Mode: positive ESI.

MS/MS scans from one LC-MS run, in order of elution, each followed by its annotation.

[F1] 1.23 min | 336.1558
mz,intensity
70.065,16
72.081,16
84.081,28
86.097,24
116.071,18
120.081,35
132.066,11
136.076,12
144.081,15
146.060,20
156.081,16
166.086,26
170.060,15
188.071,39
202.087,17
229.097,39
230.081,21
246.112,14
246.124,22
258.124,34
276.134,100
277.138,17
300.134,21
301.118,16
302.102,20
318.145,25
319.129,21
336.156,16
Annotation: Formula only (level 4): C16H21N3O5, [M+H]+.
Fragment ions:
- 70.065 = C4H8N+
- 72.081 = C4H10N+
- 84.081 = C5H10N+
- 86.097 = C5H12N+
- 116.071 = C5H10NO2+
- 120.081 = C8H10N+
- 132.066 = C5H10NO3+
- 136.076 = C8H10NO+
- 144.081 = C10H10N+
- 146.060 = C9H8NO+
- 156.081 = C11H10N+
- 166.086 = C9H12NO2+
- 170.060 = C11H8NO+
- 188.071 = C11H10NO2+
- 202.087 = C12H12NO2+
- 229.097 = C13H13N2O2+
- 230.081 = C13H12NO3+
- 246.112 = C14H16NO3+ (loss of C2H6N2O2)
- 246.124 = C13H16N3O2+ (loss of C3H6O3)
- 258.124 = C14H16N3O2+ (loss of C2H6O3)
- 276.134 = C14H18N3O3+ (loss of C2H4O2)
- 300.134 = C16H18N3O3+ (loss of 2 H2O)
- 301.118 = C16H17N2O4+ (loss of H2O + NH3)
- 318.145 = C16H20N3O4+ (loss of H2O)
- 319.129 = C16H19N2O5+ (loss of NH3)
- 336.156 = C16H22N3O5+ precursor

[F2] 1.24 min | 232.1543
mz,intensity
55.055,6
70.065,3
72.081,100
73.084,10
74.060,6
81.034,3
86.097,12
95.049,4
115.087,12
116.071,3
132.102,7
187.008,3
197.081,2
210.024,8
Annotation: Ion formula C11H22NO4+; adduct and structure open. Likely class: Carboxylic acids and derivatives. Estimated probability 1.00.
Fragment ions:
- 55.055 = C4H7+
- 72.081 = C4H10N+
- 74.060 = C3H8NO+
- 86.097 = C5H12N+
- 132.102 = C6H14NO2+

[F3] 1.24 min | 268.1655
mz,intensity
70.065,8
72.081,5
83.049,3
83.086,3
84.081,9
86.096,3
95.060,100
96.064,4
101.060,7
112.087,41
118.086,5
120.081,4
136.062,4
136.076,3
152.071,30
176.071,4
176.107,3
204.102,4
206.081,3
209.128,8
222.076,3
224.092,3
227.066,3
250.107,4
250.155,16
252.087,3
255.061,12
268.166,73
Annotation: Likely formula C13H21N3O3 ([M+H]+, ion C13H22N3O3+). Likely class: Fatty Acyls. Estimated probability 0.83.
Fragment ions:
- 70.065 = C4H8N+
- 72.081 = C4H10N+
- 84.081 = C5H10N+
- 95.060 = C5H7N2+
- 101.060 = C5H9O2+
- 112.087 = C5H10N3+
- 118.086 = C5H12NO2+
- 120.081 = C8H10N+
- 152.071 = C8H10NO2+
- 204.102 = C12H14NO2+ (loss of CH8N2O)
- 209.128 = C11H17N2O2+ (loss of C2H5NO)
- 250.155 = C13H20N3O2+ (loss of H2O)
- 268.166 = C13H22N3O3+ precursor
Chance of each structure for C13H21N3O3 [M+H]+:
- O=C(O)CCCCCCC(=O)NCCc1cnc[nH]1 (in silico) (16%)
- something else (84%)

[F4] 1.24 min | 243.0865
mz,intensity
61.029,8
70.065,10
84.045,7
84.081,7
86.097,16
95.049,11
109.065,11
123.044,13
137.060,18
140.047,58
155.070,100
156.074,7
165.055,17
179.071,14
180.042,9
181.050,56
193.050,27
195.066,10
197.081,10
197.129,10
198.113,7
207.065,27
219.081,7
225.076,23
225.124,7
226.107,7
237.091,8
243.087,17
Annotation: Ion C11H15O6+; neutral C11H14O6, RDBE 5; structure open.
Fragment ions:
- 61.029 = C2H5O2+
- 95.049 = C6H7O+
- 109.065 = C7H9O+
- 123.044 = C7H7O2+
- 137.060 = C8H9O2+
- 140.047 = C7H8O3+•
- 155.070 = C8H11O3+ (loss of C3H4O3)
- 165.055 = C9H9O3+ (loss of C2H6O3)
- 179.071 = C10H11O3+ (loss of CH2O2 + H2O)
- 181.050 = C9H9O4+ (loss of C2H6O2)
- 193.050 = C10H9O4+ (loss of CH6O2)
- 195.066 = C10H11O4+ (loss of CH4O2)
- 197.081 = C10H13O4+ (loss of CH2O2)
- 207.065 = C11H11O4+ (loss of 2 H2O)
- 225.076 = C11H13O5+ (loss of H2O)
- 243.087 = C11H15O6+ precursor

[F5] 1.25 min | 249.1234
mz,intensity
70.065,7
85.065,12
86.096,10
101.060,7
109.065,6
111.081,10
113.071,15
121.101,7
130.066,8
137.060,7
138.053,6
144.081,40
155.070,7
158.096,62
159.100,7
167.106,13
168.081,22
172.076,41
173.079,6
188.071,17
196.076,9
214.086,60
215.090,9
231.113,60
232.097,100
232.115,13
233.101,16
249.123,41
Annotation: Ion formula C13H17N2O3+; adduct and structure open. Estimated probability 1.00.
Fragment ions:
- 70.065 = C4H8N+
- 85.065 = C5H9O+
- 86.096 = C5H12N+
- 101.060 = C5H9O2+
- 109.065 = C7H9O+
- 111.081 = C7H11O+
- 113.071 = C5H9N2O+
- 121.101 = C9H13+
- 130.066 = C9H8N+
- 137.060 = C8H9O2+
- 144.081 = C10H10N+
- 155.070 = C8H11O3+ (loss of C5H6N2)
- 158.096 = C11H12N+ (loss of C2H5NO3)
- 167.106 = C10H15O2+ (loss of C3H2N2O)
- 168.081 = C12H10N+ (loss of CH7NO3)
- 172.076 = C11H10NO+ (loss of C2H7NO2)
- 188.071 = C11H10NO2+ (loss of C2H7NO)
- 196.076 = C13H10NO+ (loss of 2 H2O + NH3)
- 214.086 = C13H12NO2+ (loss of H2O + NH3)
- 231.113 = C13H15N2O2+ (loss of H2O)
- 232.097 = C13H14NO3+ (loss of NH3)
- 249.123 = C13H17N2O3+ precursor

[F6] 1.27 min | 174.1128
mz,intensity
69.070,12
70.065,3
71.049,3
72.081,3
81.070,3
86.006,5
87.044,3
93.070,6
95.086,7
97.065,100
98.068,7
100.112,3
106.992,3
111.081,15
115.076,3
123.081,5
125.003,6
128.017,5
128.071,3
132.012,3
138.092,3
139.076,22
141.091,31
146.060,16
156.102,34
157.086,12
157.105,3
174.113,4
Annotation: Ion formula C8H16NO3+; adduct and structure open. Estimated probability 1.00.
Fragment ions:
- 69.070 = C5H9+
- 93.070 = C7H9+ (loss of CH7NO3)
- 95.086 = C7H11+ (loss of CH5NO3)
- 97.065 = C6H9O+ (loss of C2H7NO2)
- 111.081 = C7H11O+ (loss of CH5NO2)
- 139.076 = C8H11O2+ (loss of H2O + NH3)
- 156.102 = C8H14NO2+ (loss of H2O)
- 157.086 = C8H13O3+ (loss of NH3)
- 174.113 = C8H16NO3+ precursor

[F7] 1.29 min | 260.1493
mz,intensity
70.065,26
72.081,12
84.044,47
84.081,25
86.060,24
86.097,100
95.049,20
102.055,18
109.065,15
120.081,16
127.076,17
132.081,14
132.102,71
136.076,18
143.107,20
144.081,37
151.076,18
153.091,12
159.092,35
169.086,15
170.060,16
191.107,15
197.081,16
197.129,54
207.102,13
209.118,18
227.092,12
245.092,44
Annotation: Likely formula C12H21NO5 ([M+H]+, ion C12H22NO5+). Likely class: Carboxylic acids and derivatives. Estimated probability 0.95.
Fragment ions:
- 70.065 = C4H8N+
- 72.081 = C4H10N+
- 84.044 = C4H6NO+
- 84.081 = C5H10N+
- 86.060 = C4H8NO+
- 86.097 = C5H12N+
- 95.049 = C6H7O+
- 102.055 = C4H8NO2+
- 109.065 = C7H9O+
- 120.081 = C8H10N+
- 127.076 = C7H11O2+
- 132.081 = C9H10N+
- 132.102 = C6H14NO2+
- 136.076 = C8H10NO+
- 143.107 = C8H15O2+
- 144.081 = C10H10N+
- 151.076 = C9H11O2+
- 153.091 = C9H13O2+
- 169.086 = C9H13O3+ (loss of C3H9NO2)
- 197.081 = C10H13O4+ (loss of C2H9NO)
- 207.102 = C12H15O3+ (loss of 2 H2O + NH3)

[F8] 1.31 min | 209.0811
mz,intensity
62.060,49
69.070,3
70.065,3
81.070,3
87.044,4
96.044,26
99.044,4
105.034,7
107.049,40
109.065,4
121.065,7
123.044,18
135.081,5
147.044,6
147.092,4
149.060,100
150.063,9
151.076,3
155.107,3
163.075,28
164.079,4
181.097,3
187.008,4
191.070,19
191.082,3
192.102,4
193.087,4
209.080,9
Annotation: Likely formula C11H12O4 ([M+H]+, ion C11H13O4+). Estimated probability 0.92.
Fragment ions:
- 87.044 = C4H7O2+
- 99.044 = C5H7O2+
- 105.034 = C7H5O+
- 107.049 = C7H7O+
- 121.065 = C8H9O+ (loss of C3H4O3)
- 123.044 = C7H7O2+ (loss of C4H6O2)
- 135.081 = C9H11O+ (loss of C2H2O3)
- 147.044 = C9H7O2+ (loss of C2H6O2)
- 149.060 = C9H9O2+ (loss of C2H4O2)
- 163.075 = C10H11O2+ (loss of CH2O2)
- 191.070 = C11H11O3+ (loss of H2O)
- 209.080 = C11H13O4+ precursor

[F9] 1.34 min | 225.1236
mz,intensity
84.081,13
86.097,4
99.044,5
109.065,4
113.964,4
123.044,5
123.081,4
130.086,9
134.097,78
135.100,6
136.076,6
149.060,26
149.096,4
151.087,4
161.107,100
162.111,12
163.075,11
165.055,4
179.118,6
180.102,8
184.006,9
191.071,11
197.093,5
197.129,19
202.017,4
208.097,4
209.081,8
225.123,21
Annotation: Ion formula C11H17N2O3+; adduct and structure open. Likely class: Carboxylic acids and derivatives. Estimated probability 0.97.
Fragment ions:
- 84.081 = C5H10N+
- 99.044 = C5H7O2+
- 123.044 = C7H7O2+
- 123.081 = C8H11O+
- 130.086 = C6H12NO2+ (loss of C5H5NO)
- 134.097 = C9H12N+ (loss of C2H5NO3)
- 136.076 = C8H10NO+ (loss of C3H7NO2)
- 149.060 = C9H9O2+ (loss of C2H8N2O)
- 149.096 = C10H13O+ (loss of CH4N2O2)
- 151.087 = C8H11N2O+ (loss of C3H6O2)
- 161.107 = C10H13N2+ (loss of CH2O2 + H2O)
- 163.075 = C10H11O2+ (loss of CH6N2O)
- 165.055 = C9H9O3+ (loss of C2H8N2)
- 179.118 = C10H15N2O+ (loss of CH2O2)
- 180.102 = C10H14NO2+ (loss of CH3NO)
- 197.093 = C9H13N2O3+ (loss of C2H4)
- 197.129 = C10H17N2O2+ (loss of CO)
- 208.097 = C11H14NO3+ (loss of NH3)
- 225.123 = C11H17N2O3+ precursor

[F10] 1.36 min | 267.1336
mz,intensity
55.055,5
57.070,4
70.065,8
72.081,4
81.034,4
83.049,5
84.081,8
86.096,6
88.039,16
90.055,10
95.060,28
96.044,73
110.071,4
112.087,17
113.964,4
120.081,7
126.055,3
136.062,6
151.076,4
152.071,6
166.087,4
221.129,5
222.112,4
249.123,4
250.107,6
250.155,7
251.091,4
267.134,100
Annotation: Best ion formula, uncertain: C13H19N2O4+. Estimated probability 0.83.
Fragment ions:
- 55.055 = C4H7+
- 57.070 = C4H9+
- 70.065 = C4H8N+
- 72.081 = C4H10N+
- 81.034 = C5H5O+
- 83.049 = C5H7O+
- 84.081 = C5H10N+
- 86.096 = C5H12N+
- 88.039 = C3H6NO2+
- 90.055 = C3H8NO2+
- 95.060 = C5H7N2+
- 96.044 = C5H6NO+
- 120.081 = C8H10N+
- 126.055 = C6H8NO2+
- 151.076 = C9H11O2+
- 152.071 = C8H10NO2+
- 166.087 = C9H12NO2+
- 221.129 = C12H17N2O2+ (loss of CH2O2)
- 222.112 = C12H16NO3+ (loss of CH3NO)
- 249.123 = C13H17N2O3+ (loss of H2O)
- 250.107 = C13H16NO4+ (loss of NH3)
- 267.134 = C13H19N2O4+ precursor
Chance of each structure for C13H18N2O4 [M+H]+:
- 2-(4-aminobutanoylamino)-3-(4-hydroxyphenyl)propanoic acid, NCCCC(=O)NC(Cc1ccc(O)cc1)C(=O)O (13%)
- something else (87%)

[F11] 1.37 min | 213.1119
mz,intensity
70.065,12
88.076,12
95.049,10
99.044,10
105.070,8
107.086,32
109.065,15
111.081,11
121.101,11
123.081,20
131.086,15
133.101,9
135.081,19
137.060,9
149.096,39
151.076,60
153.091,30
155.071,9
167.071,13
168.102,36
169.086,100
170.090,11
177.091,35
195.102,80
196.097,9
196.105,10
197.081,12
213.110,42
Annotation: Level 4: C11H17O4+.
Fragment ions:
- 95.049 = C6H7O+
- 99.044 = C5H7O2+
- 105.070 = C8H9+
- 107.086 = C8H11+
- 109.065 = C7H9O+
- 111.081 = C7H11O+
- 121.101 = C9H13+ (loss of C2H4O4)
- 123.081 = C8H11O+ (loss of C3H6O3)
- 131.086 = C10H11+ (loss of CH6O4)
- 133.101 = C10H13+ (loss of CH4O4)
- 135.081 = C9H11O+ (loss of C2H6O3)
- 137.060 = C8H9O2+ (loss of C3H8O2)
- 149.096 = C10H13O+ (loss of CH2O2 + H2O)
- 151.076 = C9H11O2+ (loss of C2H6O2)
- 153.091 = C9H13O2+ (loss of C2H4O2)
- 155.071 = C8H11O3+ (loss of C3H6O)
- 167.071 = C9H11O3+ (loss of C2H6O)
- 169.086 = C9H13O3+ (loss of C2H4O)
- 177.091 = C11H13O2+ (loss of 2 H2O)
- 195.102 = C11H15O3+ (loss of H2O)
- 197.081 = C10H13O4+ (loss of CH4)
- 213.110 = C11H17O4+ precursor

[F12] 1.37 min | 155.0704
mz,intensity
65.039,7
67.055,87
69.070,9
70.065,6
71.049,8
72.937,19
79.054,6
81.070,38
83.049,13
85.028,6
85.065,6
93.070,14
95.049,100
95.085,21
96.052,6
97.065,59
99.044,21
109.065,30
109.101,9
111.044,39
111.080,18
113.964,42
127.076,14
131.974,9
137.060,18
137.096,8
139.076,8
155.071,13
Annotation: Ion formula C8H11O3+; adduct and structure open. Estimated probability 1.00.
Fragment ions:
- 65.039 = C5H5+ (loss of C3H6O3)
- 67.055 = C5H7+ (loss of C3H4O3)
- 69.070 = C5H9+ (loss of C3H2O3)
- 71.049 = C4H7O+ (loss of C4H4O2)
- 79.054 = C6H7+ (loss of C2H4O3)
- 81.070 = C6H9+ (loss of C2H2O3)
- 83.049 = C5H7O+ (loss of C3H4O2)
- 85.028 = C4H5O2+ (loss of C4H6O)
- 85.065 = C5H9O+ (loss of C3H2O2)
- 93.070 = C7H9+ (loss of CH2O3)
- 95.049 = C6H7O+ (loss of C2H4O2)
- 97.065 = C6H9O+ (loss of C2H2O2)
- 99.044 = C5H7O2+ (loss of C3H4O)
- 109.065 = C7H9O+ (loss of CH2O2)
- 111.044 = C6H7O2+ (loss of C2H4O)
- 111.080 = C7H11O+ (loss of CO2)
- 127.076 = C7H11O2+ (loss of CO)
- 137.060 = C8H9O2+ (loss of H2O)
- 155.071 = C8H11O3+ precursor

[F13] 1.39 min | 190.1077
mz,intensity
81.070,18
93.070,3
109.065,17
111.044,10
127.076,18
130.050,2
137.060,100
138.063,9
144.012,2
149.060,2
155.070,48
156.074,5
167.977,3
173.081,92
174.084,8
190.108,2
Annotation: Likely formula C8H12O4 ([M+NH4]+, ion C8H16NO4+). Estimated probability 0.96.
Fragment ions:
- 81.070 = C6H9+
- 109.065 = C7H9O+ (loss of CH7NO3)
- 111.044 = C6H7O2+ (loss of C2H9NO2)
- 127.076 = C7H11O2+ (loss of CH5NO2)
- 137.060 = C8H9O2+ (loss of 2 H2O + NH3)
- 155.070 = C8H11O3+ (loss of H2O + NH3)
- 173.081 = C8H13O4+ (loss of NH3)
- 190.108 = C8H16NO4+ precursor

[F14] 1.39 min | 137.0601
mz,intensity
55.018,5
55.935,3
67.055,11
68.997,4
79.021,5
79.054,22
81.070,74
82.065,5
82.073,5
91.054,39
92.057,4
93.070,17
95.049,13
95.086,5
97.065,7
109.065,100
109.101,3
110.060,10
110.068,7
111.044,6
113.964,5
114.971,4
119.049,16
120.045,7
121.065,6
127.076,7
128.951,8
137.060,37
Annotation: Ion formula C8H9O2+; adduct and structure open. Estimated probability 1.00.
Fragment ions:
- 55.018 = C3H3O+ (loss of C5H6O)
- 67.055 = C5H7+ (loss of C3H2O2)
- 79.054 = C6H7+ (loss of C2H2O2)
- 81.070 = C6H9+ (loss of C2O2)
- 91.054 = C7H7+ (loss of CH2O2)
- 93.070 = C7H9+ (loss of CO2)
- 95.049 = C6H7O+ (loss of C2H2O)
- 109.065 = C7H9O+ (loss of CO)
- 111.044 = C6H7O2+ (loss of C2H2)
- 119.049 = C8H7O+ (loss of H2O)
- 137.060 = C8H9O2+ precursor

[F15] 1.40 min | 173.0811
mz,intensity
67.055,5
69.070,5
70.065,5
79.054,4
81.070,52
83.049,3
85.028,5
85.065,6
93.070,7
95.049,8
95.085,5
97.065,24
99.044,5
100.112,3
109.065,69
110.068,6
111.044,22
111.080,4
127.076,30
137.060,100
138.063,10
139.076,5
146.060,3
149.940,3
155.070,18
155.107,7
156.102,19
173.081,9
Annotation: Ion formula C8H13O4+; adduct and structure open. Estimated probability 1.00.
Fragment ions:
- 67.055 = C5H7+
- 69.070 = C5H9+
- 81.070 = C6H9+ (loss of C2H4O4)
- 85.028 = C4H5O2+ (loss of C4H8O2)
- 85.065 = C5H9O+ (loss of C3H4O3)
- 93.070 = C7H9+ (loss of CH4O4)
- 95.049 = C6H7O+ (loss of C2H6O3)
- 95.085 = C7H11+ (loss of CH2O4)
- 97.065 = C6H9O+ (loss of C2H4O3)
- 99.044 = C5H7O2+ (loss of C3H6O2)
- 109.065 = C7H9O+ (loss of CH2O2 + H2O)
- 111.044 = C6H7O2+ (loss of C2H6O2)
- 127.076 = C7H11O2+ (loss of CH2O2)
- 137.060 = C8H9O2+ (loss of 2 H2O)
- 155.070 = C8H11O3+ (loss of H2O)
- 173.081 = C8H13O4+ precursor

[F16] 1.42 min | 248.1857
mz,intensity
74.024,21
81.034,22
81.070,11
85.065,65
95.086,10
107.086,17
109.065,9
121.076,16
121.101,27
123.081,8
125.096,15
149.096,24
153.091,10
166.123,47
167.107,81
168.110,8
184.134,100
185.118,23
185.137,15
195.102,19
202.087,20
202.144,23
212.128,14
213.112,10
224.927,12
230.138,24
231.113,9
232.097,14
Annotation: Ion formula C12H26NO4+; adduct and structure open. Estimated probability 0.99.
Fragment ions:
- 74.024 = C2H4NO2+
- 81.034 = C5H5O+
- 81.070 = C6H9+
- 85.065 = C5H9O+
- 95.086 = C7H11+
- 107.086 = C8H11+
- 109.065 = C7H9O+
- 121.101 = C9H13+
- 123.081 = C8H11O+
- 125.096 = C8H13O+
- 149.096 = C10H13O+ (loss of C2H13NO3)
- 153.091 = C9H13O2+ (loss of C3H13NO2)
- 166.123 = C10H16NO+ (loss of C2H10O3)
- 167.107 = C10H15O2+ (loss of C2H11NO2)
- 184.134 = C10H18NO2+ (loss of C2H8O2)
- 185.118 = C10H17O3+ (loss of C2H9NO)
- 202.144 = C10H20NO3+ (loss of C2H6O)

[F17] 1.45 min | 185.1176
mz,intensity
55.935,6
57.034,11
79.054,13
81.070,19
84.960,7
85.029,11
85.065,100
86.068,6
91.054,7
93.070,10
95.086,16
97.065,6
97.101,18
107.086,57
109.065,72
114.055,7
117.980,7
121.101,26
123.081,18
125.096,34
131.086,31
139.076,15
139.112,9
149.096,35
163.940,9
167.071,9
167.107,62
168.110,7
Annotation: Ion formula C10H17O3+; adduct and structure open. Estimated probability 0.99.
Fragment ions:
- 57.034 = C3H5O+
- 79.054 = C6H7+
- 81.070 = C6H9+
- 85.029 = C4H5O2+
- 85.065 = C5H9O+
- 91.054 = C7H7+ (loss of C3H10O3)
- 93.070 = C7H9+ (loss of C3H8O3)
- 95.086 = C7H11+ (loss of C3H6O3)
- 97.065 = C6H9O+ (loss of C4H8O2)
- 97.101 = C7H13+ (loss of C3H4O3)
- 107.086 = C8H11+ (loss of C2H6O3)
- 109.065 = C7H9O+ (loss of C3H8O2)
- 121.101 = C9H13+ (loss of CH2O2 + H2O)
- 123.081 = C8H11O+ (loss of C2H6O2)
- 125.096 = C8H13O+ (loss of C2H4O2)
- 131.086 = C10H11+ (loss of 3 H2O)
- 139.076 = C8H11O2+ (loss of C2H6O)
- 139.112 = C9H15O+ (loss of CH2O2)
- 149.096 = C10H13O+ (loss of 2 H2O)
- 167.107 = C10H15O2+ (loss of H2O)

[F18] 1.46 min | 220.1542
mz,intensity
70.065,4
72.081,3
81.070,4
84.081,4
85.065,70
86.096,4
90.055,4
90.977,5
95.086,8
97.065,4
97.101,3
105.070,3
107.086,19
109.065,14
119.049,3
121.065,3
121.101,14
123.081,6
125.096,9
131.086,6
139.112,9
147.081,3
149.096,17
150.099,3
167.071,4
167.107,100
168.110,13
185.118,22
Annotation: Likely formula C10H18O4 ([M+NH4]+, ion C10H22NO4+). Estimated probability 0.98.
Fragment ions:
- 81.070 = C6H9+
- 85.065 = C5H9O+
- 95.086 = C7H11+
- 97.065 = C6H9O+
- 107.086 = C8H11+
- 109.065 = C7H9O+
- 121.101 = C9H13+ (loss of CH9NO4)
- 123.081 = C8H11O+ (loss of C2H11NO3)
- 125.096 = C8H13O+ (loss of C2H9NO3)
- 131.086 = C10H11+ (loss of H11NO4)
- 139.112 = C9H15O+ (loss of CH7NO3)
- 149.096 = C10H13O+ (loss of H9NO3)
- 167.107 = C10H15O2+ (loss of 2 H2O + NH3)
- 185.118 = C10H17O3+ (loss of H2O + NH3)

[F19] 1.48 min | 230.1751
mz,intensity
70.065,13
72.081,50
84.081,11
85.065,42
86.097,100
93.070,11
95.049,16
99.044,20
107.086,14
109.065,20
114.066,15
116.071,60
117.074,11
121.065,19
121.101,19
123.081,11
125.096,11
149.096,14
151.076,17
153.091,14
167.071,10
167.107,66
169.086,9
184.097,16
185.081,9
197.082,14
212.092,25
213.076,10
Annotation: Ion formula C12H24NO3+; adduct and structure open. Estimated probability 1.00.
Fragment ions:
- 85.065 = C5H9O+
- 93.070 = C7H9+
- 95.049 = C6H7O+
- 99.044 = C5H7O2+
- 107.086 = C8H11+
- 109.065 = C7H9O+
- 121.065 = C8H9O+
- 121.101 = C9H13+
- 123.081 = C8H11O+
- 125.096 = C8H13O+
- 149.096 = C10H13O+ (loss of C2H11NO2)
- 153.091 = C9H13O2+ (loss of C3H11NO)
- 167.107 = C10H15O2+ (loss of C2H9NO)

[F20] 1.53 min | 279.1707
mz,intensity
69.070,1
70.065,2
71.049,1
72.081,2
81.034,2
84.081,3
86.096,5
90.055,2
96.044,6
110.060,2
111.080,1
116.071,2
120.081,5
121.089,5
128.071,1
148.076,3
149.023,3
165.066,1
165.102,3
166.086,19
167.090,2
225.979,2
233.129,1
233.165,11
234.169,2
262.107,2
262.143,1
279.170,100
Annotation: Ion formula C15H23N2O3+; adduct and structure open. Likely class: Carboxylic acids and derivatives. Estimated probability 0.99.
Fragment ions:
- 69.070 = C5H9+
- 70.065 = C4H8N+
- 71.049 = C4H7O+
- 72.081 = C4H10N+
- 81.034 = C5H5O+
- 84.081 = C5H10N+
- 86.096 = C5H12N+
- 90.055 = C3H8NO2+
- 96.044 = C5H6NO+
- 110.060 = C6H8NO+
- 111.080 = C7H11O+
- 116.071 = C5H10NO2+
- 120.081 = C8H10N+
- 121.089 = C8H11N+•
- 128.071 = C6H10NO2+
- 148.076 = C9H10NO+
- 149.023 = C8H5O3+
- 165.066 = C8H9N2O2+
- 165.102 = C9H13N2O+
- 166.086 = C9H12NO2+
- 233.129 = C13H17N2O2+ (loss of C2H6O)
- 233.165 = C14H21N2O+ (loss of CH2O2)
- 262.143 = C15H20NO3+ (loss of NH3)
- 279.170 = C15H23N2O3+ precursor

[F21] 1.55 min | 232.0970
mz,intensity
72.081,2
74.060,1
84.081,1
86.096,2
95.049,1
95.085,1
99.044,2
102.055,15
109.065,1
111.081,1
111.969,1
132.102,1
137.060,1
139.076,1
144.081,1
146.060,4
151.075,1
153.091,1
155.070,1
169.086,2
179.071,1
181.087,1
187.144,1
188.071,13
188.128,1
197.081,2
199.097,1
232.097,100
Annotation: Ion formula C13H14NO3+; adduct and structure open. Estimated probability 0.93.
Fragment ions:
- 74.060 = C3H8NO+
- 84.081 = C5H10N+
- 95.049 = C6H7O+
- 95.085 = C7H11+
- 99.044 = C5H7O2+
- 102.055 = C4H8NO2+
- 109.065 = C7H9O+
- 111.081 = C7H11O+
- 137.060 = C8H9O2+ (loss of C5H5NO)
- 139.076 = C8H11O2+ (loss of C5H3NO)
- 144.081 = C10H10N+ (loss of C3H4O3)
- 146.060 = C9H8NO+ (loss of C4H6O2)
- 151.075 = C9H11O2+ (loss of C4H3NO)
- 155.070 = C8H11O3+ (loss of C5H3N)
- 179.071 = C10H11O3+ (loss of C3H3N)
- 188.071 = C11H10NO2+ (loss of C2H4O)
- 232.097 = C13H14NO3+ precursor

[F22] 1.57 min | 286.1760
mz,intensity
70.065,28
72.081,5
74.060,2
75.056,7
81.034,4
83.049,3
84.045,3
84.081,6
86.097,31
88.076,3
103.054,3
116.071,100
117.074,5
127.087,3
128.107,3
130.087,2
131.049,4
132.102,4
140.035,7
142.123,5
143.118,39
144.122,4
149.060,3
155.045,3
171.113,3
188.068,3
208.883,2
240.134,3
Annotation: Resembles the [M+H]+ spectrum of Valylproline (CC(C)C(N)C(=O)N1CCCC1C(=O)O, m/z 215.1390); the precursor differs by +C3H5NO. Formula C13H23N3O4, [M+H]+. Treat the relationship as a lead only.
Fragment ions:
- 70.065 = C4H8N+
- 72.081 = C4H10N+
- 74.060 = C3H8NO+
- 84.045 = C4H6NO+
- 84.081 = C5H10N+
- 86.097 = C5H12N+
- 116.071 = C5H10NO2+
- 127.087 = C6H11N2O+
- 130.087 = C6H12NO2+
- 143.118 = C7H15N2O+
